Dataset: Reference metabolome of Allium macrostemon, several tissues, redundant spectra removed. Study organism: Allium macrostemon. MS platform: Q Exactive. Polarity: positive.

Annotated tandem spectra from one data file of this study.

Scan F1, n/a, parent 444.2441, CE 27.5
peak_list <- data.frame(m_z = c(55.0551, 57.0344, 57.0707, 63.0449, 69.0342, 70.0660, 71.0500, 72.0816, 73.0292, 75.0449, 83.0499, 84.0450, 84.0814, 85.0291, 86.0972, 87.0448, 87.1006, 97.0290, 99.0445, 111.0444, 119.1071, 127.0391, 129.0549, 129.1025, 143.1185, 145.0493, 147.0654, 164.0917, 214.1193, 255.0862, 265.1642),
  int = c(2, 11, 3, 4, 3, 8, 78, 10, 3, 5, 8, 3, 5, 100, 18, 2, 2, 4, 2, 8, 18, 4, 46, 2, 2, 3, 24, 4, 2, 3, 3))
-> Ion C18H38NO11+, likely [M+NH4]+ of C18H34O11; structure open. Confidence 0.98.
Fragment ions: 164.0917 C6H14NO4+; 147.0654 C6H11O4+; 129.0549 C6H9O3+; 119.1071 C6H15O2+; 111.0444 C6H7O2+; 97.0290 C5H5O2+; 85.0291 C4H5O2+; 83.0499 C5H7O+; 75.0449 C3H7O2+; 71.0500 C4H7O+; 57.0344 C3H5O+

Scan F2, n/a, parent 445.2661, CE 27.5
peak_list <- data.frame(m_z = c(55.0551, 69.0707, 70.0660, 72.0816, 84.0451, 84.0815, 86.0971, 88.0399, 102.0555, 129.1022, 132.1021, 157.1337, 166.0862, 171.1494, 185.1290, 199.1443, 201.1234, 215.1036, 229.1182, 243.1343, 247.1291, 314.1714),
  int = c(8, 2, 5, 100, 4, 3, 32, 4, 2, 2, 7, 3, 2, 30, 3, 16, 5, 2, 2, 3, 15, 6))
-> Ion C20H37N4O7+, likely [M+H]+ of C20H36N4O7; structure open. Confidence 1.00.
Chance of each structure for C20H36N4O7 [M+H]+: CCC(C)C(NC(=O)C(CC(=O)O)NC(=O)C(NC(=O)C(N)C(C)C)C(C)C)C(=O)O (in silico): 9%; CCC(C)C(NC(=O)C(NC(=O)C(N)C(C)C)C(C)C)C(=O)NC(CC(=O)O)C(=O)O: 6%; CC(C)CC(NC(=O)C(CC(=O)O)NC(=O)C(NC(=O)C(N)C(C)C)C(C)C)C(=O)O (in silico): 5%; not listed: 80%
Fragment ions: 314.1714 C14H24N3O5+; 247.1291 C10H19N2O5+; 201.1234 C9H17N2O3+; 199.1443 C10H19N2O2+; 171.1494 C9H19N2O+; 132.1021 C6H14NO2+; 88.0399 C3H6NO2+; 86.0971 C5H12N+; 72.0816 C4H10N+; 70.0660 C4H8N+; 55.0551 C4H7+

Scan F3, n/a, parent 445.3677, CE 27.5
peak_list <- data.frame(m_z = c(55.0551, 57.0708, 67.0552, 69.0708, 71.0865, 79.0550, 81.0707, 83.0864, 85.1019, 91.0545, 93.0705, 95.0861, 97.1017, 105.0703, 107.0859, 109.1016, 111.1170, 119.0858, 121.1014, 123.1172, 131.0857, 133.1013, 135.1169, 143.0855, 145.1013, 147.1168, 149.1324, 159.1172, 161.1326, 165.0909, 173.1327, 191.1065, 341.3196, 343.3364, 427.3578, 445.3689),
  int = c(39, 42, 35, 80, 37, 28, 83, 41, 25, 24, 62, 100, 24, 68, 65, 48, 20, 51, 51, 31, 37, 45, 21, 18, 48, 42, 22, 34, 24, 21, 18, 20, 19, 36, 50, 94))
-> Ion formula C29H49O3+; adduct and structure open. Confidence 1.00.
Fragment ions: 445.3689 C29H49O3+ precursor; 427.3578 C29H47O2+ (loss of H2O); 343.3364 C25H43+; 191.1065 C12H15O2+; 173.1327 C13H17+; 165.0909 C10H13O2+; 161.1326 C12H17+; 159.1172 C12H15+; 149.1324 C11H17+; 147.1168 C11H15+; 145.1013 C11H13+; 143.0855 C11H11+; 135.1169 C10H15+; 133.1013 C10H13+; 131.0857 C10H11+; 123.1172 C9H15+; 121.1014 C9H13+; 119.0858 C9H11+; 111.1170 C8H15+; 109.1016 C8H13+; 107.0859 C8H11+; 105.0703 C8H9+; 97.1017 C7H13+; 95.0861 C7H11+; 93.0705 C7H9+; 91.0545 C7H7+; 85.1019 C6H13+; 83.0864 C6H11+; 81.0707 C6H9+; 79.0550 C6H7+; 71.0865 C5H11+; 69.0708 C5H9+; 67.0552 C5H7+; 57.0708 C4H9+; 55.0551 C4H7+

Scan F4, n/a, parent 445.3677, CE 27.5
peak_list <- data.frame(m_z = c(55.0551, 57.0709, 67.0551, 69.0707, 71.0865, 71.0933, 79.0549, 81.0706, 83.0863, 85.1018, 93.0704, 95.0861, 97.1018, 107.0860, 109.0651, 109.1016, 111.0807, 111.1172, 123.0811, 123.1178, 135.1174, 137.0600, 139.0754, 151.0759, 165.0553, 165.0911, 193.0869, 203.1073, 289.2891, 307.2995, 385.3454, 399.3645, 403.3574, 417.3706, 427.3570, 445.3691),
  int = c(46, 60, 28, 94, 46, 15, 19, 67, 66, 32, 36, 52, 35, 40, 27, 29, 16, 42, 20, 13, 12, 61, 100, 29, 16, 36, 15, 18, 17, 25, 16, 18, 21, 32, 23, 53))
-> Ion formula C29H49O3+; adduct and structure open. Confidence 0.98.
Chance of each structure for C29H48O3 [M+H]+: CC(=CC(=O)c1c(C)c(O)c(C)c(C)c1O)CCCC(C)CCCC(C)CCCC(C)C: 6%; CC(=CCC1=C(C)C(=O)C2(C)OC2(C)C1=O)CCCC(C)CCCC(C)CCCC(C)C: 3%; Cc1c(C)c2c(c(C=O)c1O)CCC(C)(CCCC(C)CCCC(C)CCCC(C)C)O2: 3%; Cc1cc2c(c(C)c1O)C(=O)CC(C)(CCCC(C)CCCC(C)CCCCC(C)C)O2 (in silico): 3%; not listed: 85%
Fragment ions: 445.3691 C29H49O3+ precursor; 427.3570 C29H47O2+ (loss of H2O); 403.3574 C27H47O2+ (loss of C2H2O); 307.2995 C21H39O+; 289.2891 C21H37+; 203.1073 C13H15O2+; 193.0869 C11H13O3+; 165.0911 C10H13O2+; 165.0553 C9H9O3+; 151.0759 C9H11O2+; 139.0754 C8H11O2+; 137.0600 C8H9O2+; 135.1174 C10H15+; 123.1178 C9H15+; 123.0811 C8H11O+; 111.1172 C8H15+; 111.0807 C7H11O+; 109.1016 C8H13+; 109.0651 C7H9O+; 107.0860 C8H11+; 97.1018 C7H13+; 95.0861 C7H11+; 93.0704 C7H9+; 85.1018 C6H13+; 83.0863 C6H11+; 81.0706 C6H9+; 79.0549 C6H7+; 71.0865 C5H11+; 69.0707 C5H9+; 67.0551 C5H7+; 57.0709 C4H9+; 55.0551 C4H7+

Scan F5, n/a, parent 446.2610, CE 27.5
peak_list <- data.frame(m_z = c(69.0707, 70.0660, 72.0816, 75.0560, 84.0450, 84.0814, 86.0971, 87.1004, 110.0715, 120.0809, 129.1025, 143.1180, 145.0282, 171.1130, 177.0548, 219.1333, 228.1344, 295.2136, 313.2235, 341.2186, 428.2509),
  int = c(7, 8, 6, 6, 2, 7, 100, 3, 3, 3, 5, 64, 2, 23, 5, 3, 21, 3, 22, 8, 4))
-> Ion C19H36N5O7+, likely [M+H]+ of C19H35N5O7; structure open. Likely class: Polypeptides. Confidence 0.92.
Fragment ions: 341.2186 C16H29N4O4+; 313.2235 C15H29N4O3+; 228.1344 C10H18N3O3+; 177.0548 C10H9O3+; 171.1130 C8H15N2O2+; 143.1180 C7H15N2O+; 129.1025 C6H13N2O+; 86.0971 C5H12N+; 84.0814 C5H10N+; 75.0560 C2H7N2O+; 72.0816 C4H10N+; 70.0660 C4H8N+; 69.0707 C5H9+

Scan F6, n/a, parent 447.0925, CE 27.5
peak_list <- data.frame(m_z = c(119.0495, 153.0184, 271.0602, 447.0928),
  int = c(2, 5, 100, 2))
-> Ion formula C21H19O11+; adduct and structure open. Confidence 1.00.
Fragment ions: 447.0928 C21H19O11+ precursor; 271.0602 C15H11O5+; 153.0184 C7H5O4+

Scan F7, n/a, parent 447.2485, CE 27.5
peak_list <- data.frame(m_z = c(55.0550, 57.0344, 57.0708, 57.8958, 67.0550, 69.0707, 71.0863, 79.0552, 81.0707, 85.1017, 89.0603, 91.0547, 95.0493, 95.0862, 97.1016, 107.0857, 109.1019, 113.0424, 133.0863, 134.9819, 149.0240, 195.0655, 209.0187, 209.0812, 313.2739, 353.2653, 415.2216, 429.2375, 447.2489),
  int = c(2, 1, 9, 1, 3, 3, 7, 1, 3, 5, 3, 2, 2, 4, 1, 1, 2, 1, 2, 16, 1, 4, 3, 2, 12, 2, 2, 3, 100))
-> Ion C20H41NaO7P+, likely [M+Na]+ of C20H41O7P; structure open. Likely class: Glycerophospholipids. Confidence 0.92.
Chance of each structure for C20H41O7P [M+Na]+: CCCCCCCCCCCCCCCC(=O)OCC(O)COP(=O)(O)OC: 51%; CCCCCCCCCCCCCCCC(=O)OC(CO)COP(=O)(O)OC (in silico): 5%; not listed: 44%
Fragment ions: 447.2489 C20H41NaO7P+ precursor; 429.2375 C20H39NaO6P+ (loss of H2O); 415.2216 C19H37NaO6P+ (loss of CH4O); 313.2739 C19H37O3+; 209.0812 C11H13O4+; 209.0187 C4H11NaO6P+; 195.0655 C10H11O4+; 149.0240 C8H5O3+; 134.9819 CH5NaO4P+; 133.0863 C6H13O3+; 109.1019 C8H13+; 107.0857 C8H11+; 97.1016 C7H13+; 95.0862 C7H11+; 95.0493 C6H7O+; 91.0547 C7H7+; 89.0603 C4H9O2+; 85.1017 C6H13+; 81.0707 C6H9+; 79.0552 C6H7+; 71.0863 C5H11+; 69.0707 C5H9+; 67.0550 C5H7+; 57.0708 C4H9+; 57.0344 C3H5O+; 55.0550 C4H7+

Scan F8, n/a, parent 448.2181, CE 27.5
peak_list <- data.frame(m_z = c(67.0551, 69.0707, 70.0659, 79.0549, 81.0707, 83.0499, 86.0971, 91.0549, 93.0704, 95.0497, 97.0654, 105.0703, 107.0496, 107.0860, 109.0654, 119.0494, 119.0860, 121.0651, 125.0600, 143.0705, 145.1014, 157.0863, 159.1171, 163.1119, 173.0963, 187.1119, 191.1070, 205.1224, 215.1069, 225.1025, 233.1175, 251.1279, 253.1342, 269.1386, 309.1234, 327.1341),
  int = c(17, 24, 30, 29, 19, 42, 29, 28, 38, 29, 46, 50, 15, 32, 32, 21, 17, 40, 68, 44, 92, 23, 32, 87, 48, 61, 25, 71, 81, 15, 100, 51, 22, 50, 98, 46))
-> Ion formula C20H34NO10+; adduct and structure open. Confidence 0.99.
Fragment ions: 269.1386 C14H21O5+; 251.1279 C14H19O4+; 233.1175 C14H17O3+; 215.1069 C14H15O2+; 205.1224 C13H17O2+; 191.1070 C12H15O2+; 187.1119 C13H15O+; 173.0963 C12H13O+; 163.1119 C11H15O+; 159.1171 C12H15+; 157.0863 C8H13O3+; 145.1014 C11H13+; 143.0705 C7H11O3+; 125.0600 C7H9O2+; 121.0651 C8H9O+; 119.0860 C9H11+; 119.0494 C8H7O+; 109.0654 C7H9O+; 107.0860 C8H11+; 107.0496 C7H7O+; 105.0703 C8H9+; 97.0654 C6H9O+; 95.0497 C6H7O+; 93.0704 C7H9+; 91.0549 C7H7+; 83.0499 C5H7O+; 81.0707 C6H9+; 79.0549 C6H7+; 69.0707 C5H9+; 67.0551 C5H7+

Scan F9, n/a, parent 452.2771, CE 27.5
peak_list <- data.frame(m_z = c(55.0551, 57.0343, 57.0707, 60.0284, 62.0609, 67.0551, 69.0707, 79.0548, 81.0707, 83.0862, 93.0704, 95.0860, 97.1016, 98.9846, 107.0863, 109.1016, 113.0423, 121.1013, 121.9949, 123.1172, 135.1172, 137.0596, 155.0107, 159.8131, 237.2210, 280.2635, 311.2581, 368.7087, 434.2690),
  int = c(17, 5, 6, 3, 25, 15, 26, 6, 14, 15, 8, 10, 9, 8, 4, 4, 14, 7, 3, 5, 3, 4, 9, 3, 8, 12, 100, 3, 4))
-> LPE 16:1, C21H42NO7P, [M+H]+; lysophosphatidylethanolamine by its class-specific fragments.
Fragment ions: 311.2581 C19H35O3+; 280.2635 C18H34NO+; 237.2210 C16H29O+; 155.0107 C3H8O5P+; 123.1172 C9H15+; 121.1013 C9H13+; 109.1016 C8H13+; 107.0863 C8H11+; 98.9846 H4O4P+; 97.1016 C7H13+; 95.0860 C7H11+; 93.0704 C7H9+; 83.0862 C6H11+; 81.0707 C6H9+; 79.0548 C6H7+; 69.0707 C5H9+; 67.0551 C5H7+; 62.0609 C2H8NO+; 57.0707 C4H9+; 57.0343 C3H5O+; 55.0551 C4H7+

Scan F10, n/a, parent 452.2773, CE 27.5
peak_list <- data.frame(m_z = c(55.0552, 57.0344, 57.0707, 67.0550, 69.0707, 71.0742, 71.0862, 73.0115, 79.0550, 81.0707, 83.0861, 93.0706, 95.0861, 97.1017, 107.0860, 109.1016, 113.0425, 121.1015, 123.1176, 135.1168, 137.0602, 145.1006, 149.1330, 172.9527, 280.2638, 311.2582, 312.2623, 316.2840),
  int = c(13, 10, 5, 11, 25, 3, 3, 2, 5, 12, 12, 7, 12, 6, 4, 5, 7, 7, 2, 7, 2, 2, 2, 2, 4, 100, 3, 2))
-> Level 3: LPE 16:1 | C21H42NO7P | [M+H]+.
Fragment ions: 311.2582 C19H35O3+; 135.1168 C10H15+; 121.1015 C9H13+; 109.1016 C8H13+; 107.0860 C8H11+; 97.1017 C7H13+; 95.0861 C7H11+; 93.0706 C7H9+; 83.0861 C6H11+; 81.0707 C6H9+; 79.0550 C6H7+; 69.0707 C5H9+; 67.0550 C5H7+; 57.0707 C4H9+; 57.0344 C3H5O+; 55.0552 C4H7+

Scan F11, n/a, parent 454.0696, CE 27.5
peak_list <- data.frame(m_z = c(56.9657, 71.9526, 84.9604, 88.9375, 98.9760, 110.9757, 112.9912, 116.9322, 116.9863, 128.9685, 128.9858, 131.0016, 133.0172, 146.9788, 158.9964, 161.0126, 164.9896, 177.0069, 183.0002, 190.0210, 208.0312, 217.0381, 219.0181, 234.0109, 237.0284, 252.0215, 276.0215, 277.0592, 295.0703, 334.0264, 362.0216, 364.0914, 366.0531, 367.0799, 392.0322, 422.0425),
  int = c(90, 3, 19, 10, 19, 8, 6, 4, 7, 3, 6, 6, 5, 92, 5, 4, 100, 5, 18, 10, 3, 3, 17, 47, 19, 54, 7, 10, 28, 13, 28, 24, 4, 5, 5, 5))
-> Not annotated.

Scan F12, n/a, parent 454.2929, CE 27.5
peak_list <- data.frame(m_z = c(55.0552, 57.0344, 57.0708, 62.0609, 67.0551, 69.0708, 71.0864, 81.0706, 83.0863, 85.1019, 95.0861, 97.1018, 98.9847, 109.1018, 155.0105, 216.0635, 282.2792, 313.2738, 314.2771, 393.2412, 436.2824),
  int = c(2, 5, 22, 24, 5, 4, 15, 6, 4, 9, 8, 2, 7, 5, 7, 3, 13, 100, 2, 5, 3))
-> Level 3: LPE 16:0 | C21H44NO7P | [M+H]+.
Fragment ions: 393.2412 C19H38O6P+ (loss of C2H7NO); 313.2738 C19H37O3+; 282.2792 C18H36NO+; 155.0105 C3H8O5P+; 109.1018 C8H13+; 98.9847 H4O4P+; 95.0861 C7H11+; 85.1019 C6H13+; 83.0863 C6H11+; 81.0706 C6H9+; 71.0864 C5H11+; 69.0708 C5H9+; 67.0551 C5H7+; 62.0609 C2H8NO+; 57.0708 C4H9+; 57.0344 C3H5O+

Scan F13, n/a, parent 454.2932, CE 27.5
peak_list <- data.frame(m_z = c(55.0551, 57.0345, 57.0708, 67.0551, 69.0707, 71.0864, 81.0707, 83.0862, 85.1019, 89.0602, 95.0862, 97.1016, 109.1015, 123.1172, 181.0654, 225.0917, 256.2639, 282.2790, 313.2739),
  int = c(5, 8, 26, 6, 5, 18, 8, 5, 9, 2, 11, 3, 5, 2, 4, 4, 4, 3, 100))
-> Lipid: LPE 16:0 (C21H44NO7P, [M+H]+). The spectrum gives chain length, not branching or attachment site.
Fragment ions: 313.2739 C19H37O3+; 256.2639 C16H34NO+; 181.0654 C13H9O+; 109.1015 C8H13+; 95.0862 C7H11+; 85.1019 C6H13+; 83.0862 C6H11+; 81.0707 C6H9+; 71.0864 C5H11+; 69.0707 C5H9+; 67.0551 C5H7+; 57.0708 C4H9+; 57.0345 C3H5O+; 55.0551 C4H7+

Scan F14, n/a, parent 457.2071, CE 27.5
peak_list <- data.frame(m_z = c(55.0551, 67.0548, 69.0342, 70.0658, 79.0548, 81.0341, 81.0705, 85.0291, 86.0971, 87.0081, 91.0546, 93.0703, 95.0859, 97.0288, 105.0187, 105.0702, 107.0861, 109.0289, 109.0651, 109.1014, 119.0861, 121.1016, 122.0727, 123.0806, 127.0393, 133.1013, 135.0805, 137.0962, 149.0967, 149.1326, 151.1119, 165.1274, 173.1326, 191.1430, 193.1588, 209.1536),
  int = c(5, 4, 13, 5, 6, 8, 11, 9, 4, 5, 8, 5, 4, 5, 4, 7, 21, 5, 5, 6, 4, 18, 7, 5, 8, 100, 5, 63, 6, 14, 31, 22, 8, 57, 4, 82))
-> Ion formula C22H33O10+; adduct and structure open. Confidence 1.00.
Fragment ions: 209.1536 C13H21O2+; 193.1588 C13H21O+; 191.1430 C13H19O+; 173.1326 C13H17+; 165.1274 C11H17O+; 151.1119 C10H15O+; 149.1326 C11H17+; 149.0967 C10H13O+; 137.0962 C9H13O+; 135.0805 C9H11O+; 133.1013 C10H13+; 127.0393 C6H7O3+; 123.0806 C8H11O+; 121.1016 C9H13+; 119.0861 C9H11+; 109.1014 C8H13+; 109.0651 C7H9O+; 109.0289 C6H5O2+; 107.0861 C8H11+; 105.0702 C8H9+; 105.0187 C3H5O4+; 97.0288 C5H5O2+; 95.0859 C7H11+; 93.0703 C7H9+; 91.0546 C7H7+; 87.0081 C3H3O3+; 85.0291 C4H5O2+; 81.0705 C6H9+; 81.0341 C5H5O+; 79.0548 C6H7+; 69.0342 C4H5O+; 55.0551 C4H7+

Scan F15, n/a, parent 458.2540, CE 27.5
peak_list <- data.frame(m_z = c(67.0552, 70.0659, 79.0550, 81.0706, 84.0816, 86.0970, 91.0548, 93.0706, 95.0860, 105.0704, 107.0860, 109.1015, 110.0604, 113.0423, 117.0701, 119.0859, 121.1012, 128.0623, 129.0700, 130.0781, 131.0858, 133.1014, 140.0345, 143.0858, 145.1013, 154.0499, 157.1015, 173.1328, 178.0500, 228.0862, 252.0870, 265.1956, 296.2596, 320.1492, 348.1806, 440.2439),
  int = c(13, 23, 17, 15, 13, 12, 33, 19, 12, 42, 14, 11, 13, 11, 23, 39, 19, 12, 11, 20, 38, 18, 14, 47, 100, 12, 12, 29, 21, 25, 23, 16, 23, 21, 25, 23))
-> Ion formula C26H36NO6+; adduct and structure open. Confidence 0.99.
Fragment ions: 440.2439 C26H34NO5+ (loss of H2O); 348.1806 C19H26NO5+; 320.1492 C17H22NO5+; 265.1956 C20H25+; 252.0870 C12H14NO5+; 228.0862 C10H14NO5+; 178.0500 C9H8NO3+; 173.1328 C13H17+; 157.1015 C12H13+; 154.0499 C7H8NO3+; 145.1013 C11H13+; 143.0858 C11H11+; 140.0345 C6H6NO3+; 133.1014 C10H13+; 131.0858 C10H11+; 130.0781 C10H10+•; 129.0700 C10H9+; 128.0623 C10H8+•; 121.1012 C9H13+; 119.0859 C9H11+; 117.0701 C9H9+; 110.0604 C6H8NO+; 109.1015 C8H13+; 107.0860 C8H11+; 105.0704 C8H9+; 95.0860 C7H11+; 93.0706 C7H9+; 91.0548 C7H7+; 86.0970 C5H12N+; 84.0816 C5H10N+; 81.0706 C6H9+; 79.0550 C6H7+; 70.0659 C4H8N+; 67.0552 C5H7+

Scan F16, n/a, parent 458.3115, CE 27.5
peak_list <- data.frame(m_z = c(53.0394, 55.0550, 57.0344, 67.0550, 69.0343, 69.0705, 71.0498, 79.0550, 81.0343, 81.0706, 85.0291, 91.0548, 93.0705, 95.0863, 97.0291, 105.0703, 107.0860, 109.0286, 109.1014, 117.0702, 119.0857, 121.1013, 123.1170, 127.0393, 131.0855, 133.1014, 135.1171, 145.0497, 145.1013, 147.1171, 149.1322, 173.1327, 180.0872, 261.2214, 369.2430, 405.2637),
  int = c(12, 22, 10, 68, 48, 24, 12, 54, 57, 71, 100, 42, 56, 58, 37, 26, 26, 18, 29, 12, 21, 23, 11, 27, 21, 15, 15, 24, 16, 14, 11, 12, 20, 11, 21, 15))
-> Ion formula C24H44NO7+; adduct and structure open. Confidence 1.00.
Fragment ions: 405.2637 C24H37O5+ (loss of 2 H2O + NH3); 369.2430 C24H33O3+ (loss of H11NO4); 261.2214 C18H29O+; 180.0872 C6H14NO5+; 173.1327 C13H17+; 149.1322 C11H17+; 147.1171 C11H15+; 145.1013 C11H13+; 145.0497 C6H9O4+; 135.1171 C10H15+; 133.1014 C10H13+; 131.0855 C10H11+; 127.0393 C6H7O3+; 123.1170 C9H15+; 121.1013 C9H13+; 119.0857 C9H11+; 117.0702 C9H9+; 109.1014 C8H13+; 109.0286 C6H5O2+; 107.0860 C8H11+; 105.0703 C8H9+; 97.0291 C5H5O2+; 95.0863 C7H11+; 93.0705 C7H9+; 91.0548 C7H7+; 85.0291 C4H5O2+; 81.0706 C6H9+; 81.0343 C5H5O+; 79.0550 C6H7+; 71.0498 C4H7O+; 69.0705 C5H9+; 69.0343 C4H5O+; 67.0550 C5H7+; 57.0344 C3H5O+; 55.0550 C4H7+; 53.0394 C4H5+

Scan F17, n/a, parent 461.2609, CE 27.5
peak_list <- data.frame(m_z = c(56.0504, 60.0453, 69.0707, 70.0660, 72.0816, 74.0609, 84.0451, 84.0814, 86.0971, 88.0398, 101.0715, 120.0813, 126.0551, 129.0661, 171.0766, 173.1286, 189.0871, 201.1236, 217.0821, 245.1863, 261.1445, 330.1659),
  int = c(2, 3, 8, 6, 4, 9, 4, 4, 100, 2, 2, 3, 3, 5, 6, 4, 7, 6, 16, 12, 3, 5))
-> Ion C20H37N4O8+, likely [M+H]+ of C20H36N4O8; structure open. Likely class: Polypeptides. Confidence 0.98.
Fragment ions: 330.1659 C14H24N3O6+; 245.1863 C12H25N2O3+; 217.0821 C8H13N2O5+; 201.1236 C9H17N2O3+; 189.0871 C7H13N2O4+; 171.0766 C7H11N2O3+; 129.0661 C5H9N2O2+; 86.0971 C5H12N+; 84.0451 C4H6NO+; 74.0609 C3H8NO+; 70.0660 C4H8N+; 69.0707 C5H9+

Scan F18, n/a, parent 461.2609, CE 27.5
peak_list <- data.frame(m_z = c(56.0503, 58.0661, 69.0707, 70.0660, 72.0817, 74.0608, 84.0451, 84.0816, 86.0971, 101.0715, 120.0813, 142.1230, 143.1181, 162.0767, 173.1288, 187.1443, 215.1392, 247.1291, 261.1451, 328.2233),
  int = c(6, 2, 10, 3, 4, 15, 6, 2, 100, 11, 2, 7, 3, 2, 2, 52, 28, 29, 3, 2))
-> Ion formula C20H37N4O8+; adduct and structure open. Confidence 1.00.
Fragment ions: 247.1291 C10H19N2O5+; 215.1392 C10H19N2O3+; 187.1443 C9H19N2O2+; 142.1230 C8H16NO+; 101.0715 C4H9N2O+; 86.0971 C5H12N+; 84.0451 C4H6NO+; 74.0608 C3H8NO+; 72.0817 C4H10N+; 69.0707 C5H9+; 56.0503 C3H6N+
